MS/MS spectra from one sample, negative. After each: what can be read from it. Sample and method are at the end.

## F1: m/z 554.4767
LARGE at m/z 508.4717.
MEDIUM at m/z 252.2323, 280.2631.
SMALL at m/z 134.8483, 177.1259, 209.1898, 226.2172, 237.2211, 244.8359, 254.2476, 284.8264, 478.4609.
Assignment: The ion is C33H64NO5-. Likely class: Sphingolipids. It comes off at 410 s. CE 35.
Annotated peaks: 508.4717: C32H62NO3- (loss of CH2O2); 478.4609: C31H60NO2- (loss of C2H4O3); 280.2631: C18H34NO-; 254.2476: C16H32NO-; 252.2323: C16H30NO-; 237.2211: C16H29O-; 226.2172: C14H28NO-; 209.1898: C14H25O-

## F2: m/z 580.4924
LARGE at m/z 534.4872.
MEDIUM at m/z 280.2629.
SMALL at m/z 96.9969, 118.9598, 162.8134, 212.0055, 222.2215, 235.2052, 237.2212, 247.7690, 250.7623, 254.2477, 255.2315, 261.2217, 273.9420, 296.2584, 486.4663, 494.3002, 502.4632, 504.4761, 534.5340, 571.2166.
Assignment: The ion is C35H66NO5-. Likely class: Fatty Acyls. It comes off at 410 s. CE 35.
Annotated peaks: 534.4872: C34H64NO3- (loss of CH2O2); 504.4761: C33H62NO2- (loss of C2H4O3); 280.2629: C18H34NO-; 255.2315: C16H31O2-; 254.2477: C16H32NO-; 237.2212: C16H29O-; 235.2052: C16H27O-

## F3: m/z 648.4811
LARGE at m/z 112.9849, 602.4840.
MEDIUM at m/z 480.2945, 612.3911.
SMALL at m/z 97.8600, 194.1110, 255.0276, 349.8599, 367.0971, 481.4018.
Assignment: The ion is C36H67NNaO7-. This ion alone may not settle the call. It comes off at 411 s. CE 35.
Annotated peaks: 480.2945: C24H43NNaO7-; 112.9849: C2H2NaO4-

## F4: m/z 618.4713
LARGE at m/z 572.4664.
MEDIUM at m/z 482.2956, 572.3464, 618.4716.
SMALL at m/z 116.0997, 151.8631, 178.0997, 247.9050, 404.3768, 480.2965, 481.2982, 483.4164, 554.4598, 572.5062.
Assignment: The ion is C37H64NO6-. It comes off at 415 s. CE 35.
Annotated peaks: 618.4716: precursor; 572.4664: C36H62NO4- (loss of CH2O2); 554.4598: C36H60NO3- (loss of CH2O2 + H2O)

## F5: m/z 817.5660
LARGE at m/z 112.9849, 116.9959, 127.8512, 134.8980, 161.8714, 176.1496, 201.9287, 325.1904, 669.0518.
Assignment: The ion is C41H83N2NaO10P-. This ion alone may not settle the call. It comes off at 407 s. CE 35.
Annotated peaks: 112.9849: C2H2NaO4-

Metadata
Sample origin: Homo sapiens
MS platform: Obitrap ID-X Tribrid
Decomposition stage: Skeletonised
Clinical group: deceased body donor
Material: tibial bone
Time: 834 days post-mortem
Method: HILIC, negative ESI, metabolomics
Study: The “ForensOMICS” approach to forensic post-mortem interval estimation: combining metabolomics, lipidomics and proteomics for the analysis human skeletal remains
